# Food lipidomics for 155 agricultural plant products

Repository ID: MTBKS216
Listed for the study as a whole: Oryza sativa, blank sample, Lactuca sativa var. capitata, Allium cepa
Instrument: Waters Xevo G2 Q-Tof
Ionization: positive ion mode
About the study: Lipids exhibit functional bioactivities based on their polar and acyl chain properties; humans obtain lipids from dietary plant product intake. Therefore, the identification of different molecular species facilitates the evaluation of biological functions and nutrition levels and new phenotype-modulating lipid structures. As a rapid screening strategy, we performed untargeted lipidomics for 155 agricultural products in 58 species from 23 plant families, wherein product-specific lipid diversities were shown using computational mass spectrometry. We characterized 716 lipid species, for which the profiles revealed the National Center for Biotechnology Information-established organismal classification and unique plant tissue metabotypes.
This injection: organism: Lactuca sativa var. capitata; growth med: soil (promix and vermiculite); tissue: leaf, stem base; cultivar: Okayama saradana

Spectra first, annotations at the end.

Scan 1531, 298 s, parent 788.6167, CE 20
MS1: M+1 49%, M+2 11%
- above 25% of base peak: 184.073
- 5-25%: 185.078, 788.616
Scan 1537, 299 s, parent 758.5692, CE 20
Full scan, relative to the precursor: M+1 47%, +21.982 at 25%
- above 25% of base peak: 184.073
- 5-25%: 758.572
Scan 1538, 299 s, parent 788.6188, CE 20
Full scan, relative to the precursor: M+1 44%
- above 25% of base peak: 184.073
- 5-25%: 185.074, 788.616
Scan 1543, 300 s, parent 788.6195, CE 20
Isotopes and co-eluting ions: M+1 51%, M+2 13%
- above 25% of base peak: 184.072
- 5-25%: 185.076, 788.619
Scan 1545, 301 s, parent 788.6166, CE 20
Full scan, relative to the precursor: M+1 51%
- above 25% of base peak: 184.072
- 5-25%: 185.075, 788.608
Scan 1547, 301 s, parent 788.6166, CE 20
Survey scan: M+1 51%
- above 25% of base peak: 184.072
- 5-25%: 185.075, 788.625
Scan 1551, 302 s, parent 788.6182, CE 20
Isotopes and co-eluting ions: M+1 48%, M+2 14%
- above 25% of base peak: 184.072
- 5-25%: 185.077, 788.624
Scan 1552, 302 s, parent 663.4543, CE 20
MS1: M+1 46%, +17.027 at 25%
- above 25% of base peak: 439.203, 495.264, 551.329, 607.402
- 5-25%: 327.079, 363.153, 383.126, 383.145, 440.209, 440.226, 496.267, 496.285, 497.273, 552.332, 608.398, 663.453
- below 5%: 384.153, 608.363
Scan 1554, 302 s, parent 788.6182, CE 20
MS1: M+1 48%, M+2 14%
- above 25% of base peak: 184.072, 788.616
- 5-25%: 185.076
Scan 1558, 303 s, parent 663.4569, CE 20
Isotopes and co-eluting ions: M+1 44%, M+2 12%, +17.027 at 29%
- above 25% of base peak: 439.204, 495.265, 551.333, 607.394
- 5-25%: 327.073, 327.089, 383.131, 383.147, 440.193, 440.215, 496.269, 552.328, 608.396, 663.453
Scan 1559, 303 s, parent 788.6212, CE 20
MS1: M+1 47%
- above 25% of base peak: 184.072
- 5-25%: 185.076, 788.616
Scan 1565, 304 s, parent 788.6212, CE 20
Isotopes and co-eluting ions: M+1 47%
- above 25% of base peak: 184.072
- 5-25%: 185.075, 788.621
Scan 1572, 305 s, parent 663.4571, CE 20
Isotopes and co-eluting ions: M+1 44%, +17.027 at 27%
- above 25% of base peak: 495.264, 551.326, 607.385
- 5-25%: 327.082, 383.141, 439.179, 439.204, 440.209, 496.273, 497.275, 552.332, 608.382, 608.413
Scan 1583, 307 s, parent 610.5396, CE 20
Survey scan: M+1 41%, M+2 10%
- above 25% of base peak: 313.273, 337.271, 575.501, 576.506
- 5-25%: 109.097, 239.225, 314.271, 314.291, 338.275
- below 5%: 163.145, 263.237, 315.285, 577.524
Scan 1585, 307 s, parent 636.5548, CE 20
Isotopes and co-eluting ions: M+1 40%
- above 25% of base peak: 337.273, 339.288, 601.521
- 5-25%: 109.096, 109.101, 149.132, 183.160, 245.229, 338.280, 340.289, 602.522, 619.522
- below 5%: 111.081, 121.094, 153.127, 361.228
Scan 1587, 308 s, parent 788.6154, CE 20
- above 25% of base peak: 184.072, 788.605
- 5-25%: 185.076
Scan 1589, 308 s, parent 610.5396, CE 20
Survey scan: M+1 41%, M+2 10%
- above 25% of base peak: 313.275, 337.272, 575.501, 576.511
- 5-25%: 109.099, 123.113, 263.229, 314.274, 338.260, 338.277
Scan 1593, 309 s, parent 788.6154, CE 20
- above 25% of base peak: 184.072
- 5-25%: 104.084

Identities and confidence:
1531 (788.6167): [M+H]+ of PC 36:1, C44H86NO8P (rule-based lipid annotation).
Peaks:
788.616 precursor
184.073 C5H15NO4P+
1537 (758.5692): PC 34:2, C42H80NO8P, [M+H]+; phosphatidylcholine by its class-specific fragments. Only the total of carbons and double bonds is known.
Peaks:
758.572 precursor
184.073 C5H15NO4P+
1538 (788.6188): Fragments are those of a phosphatidylcholine. Mass fits PC 36:1, C44H86NO8P, as [M+H]+. Sum composition; the individual chains are not resolved.
Peaks:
184.073 C5H15NO4P+
1543 (788.6195): Composition C44H87NO8P+; not identified further. Likely class: Glycerophospholipids.
Peaks:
788.619 precursor
184.072 C9H12O4+•
1545 (788.6166): phosphatidylcholine; PC 36:1; C44H86NO8P; [M+H]+.
Peaks:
788.608 precursor
184.072 C5H15NO4P+
1547 (788.6166): Lipid: PC 36:1 (C44H86NO8P, [M+H]+). Only the total of carbons and double bonds is known.
Peaks:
788.625 precursor
184.072 C9H12O4+•
1551 (788.6182): Level 3: PC 36:1 | C44H86NO8P | [M+H]+.
Peaks:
788.624 precursor
184.072 C5H15NO4P+
1552 (663.4543): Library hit: Tris(2,4-di-tert-butylphenyl)phosphate; C42H63O4P; [M+H]+; CC(C)(C)c1ccc(OP(=O)(Oc2ccc(C(C)(C)C)cc2C(C)(C)C)Oc2ccc(C(C)(C)C)cc2C(C)(C)C)c(C(C)(C)C)c1.
Peaks:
663.453 precursor
551.329 C34H48O4P+ loss of C8H16
495.264 C30H40O4P+ loss of C12H24
439.203 C26H32O4P+
1554 (788.6182): Level 3: PC 36:1 | C44H86NO8P | [M+H]+.
Peaks:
788.616 precursor
184.072 C9H12O4+•
1558 (663.4569): Tris(2,4-di-tert-butylphenyl)phosphate, C42H63O4P, [M+H]+, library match (level 2). SMILES CC(C)(C)c1ccc(OP(=O)(Oc2ccc(C(C)(C)C)cc2C(C)(C)C)Oc2ccc(C(C)(C)C)cc2C(C)(C)C)c(C(C)(C)C)c1 Stereochemistry is not determined.
Peaks:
663.453 precursor
607.394 C38H56O4P+ loss of C4H8
495.265 C30H40O4P+ loss of C12H24
439.204 C26H32O4P+
1559 (788.6212): Likely formula C44H86NO8P ([M+H]+, ion C44H87NO8P+).
Peaks:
788.616 precursor
184.072 C5H15NO4P+
1565 (788.6212): Likely formula C44H86NO8P ([M+H]+, ion C44H87NO8P+).
Peaks:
788.621 precursor
184.072 C5H15NO4P+
1572 (663.4571): Neutral formula C42H63O4P ([M+H]+); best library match Tris(2,4-di-tert-butylphenyl)phosphate, SMILES CC(C)(C)c1cc(C(C)(C)C)ccc1OP(=O)(Oc1ccc(C(C)(C)C)cc1C(C)(C)C)Oc1ccc(C(C)(C)C)cc1C(C)(C)C.
Peaks:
551.326 C34H48O4P+ loss of C8H16
496.273 C30H41O4P+•
495.264 C30H40O4P+ loss of C12H24
439.204 C26H32O4P+
383.141 C22H24O4P+
1583 (610.5396): [M+NH4]+ of DG 16:0_18:2, C37H68O5 (rule-based lipid annotation). Chain lengths come from the fragments; sn-positions and double-bond positions are open.
Peaks:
575.501 C37H67O4+ loss of H2O + NH3
314.271 C18H36NO3+
313.273 C19H37O3+
263.237 C18H31O+
1585 (636.5548): Lipid: DG 18:1_18:2 (C39H70O5, [M+NH4]+). Double-bond positions are not determined.
Peaks:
601.521 C39H69O4+ loss of H2O + NH3
339.288 C21H39O3+
337.273 C21H37O3+
153.127 C10H17O+
149.132 C11H17+
111.081 C7H11O+
109.101 C8H13+
1587 (788.6154): Level 3: PC 36:1 | C44H86NO8P | [M+H]+. Sum composition; the individual chains are not resolved.
Peaks:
184.072 C9H12O4+•
1589 (610.5396): diacylglycerol; DG 16:0_18:2; C37H68O5; [M+NH4]+.
Peaks:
576.511 C37H68O4+•
575.501 C37H67O4+ loss of H2O + NH3
337.272 C21H37O3+
313.275 C19H37O3+
1593 (788.6154): [M+H]+ of PC 36:1, C44H86NO8P (rule-based lipid annotation). Only the total of carbons and double bonds is known.
Peaks:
184.072 C5H15NO4P+
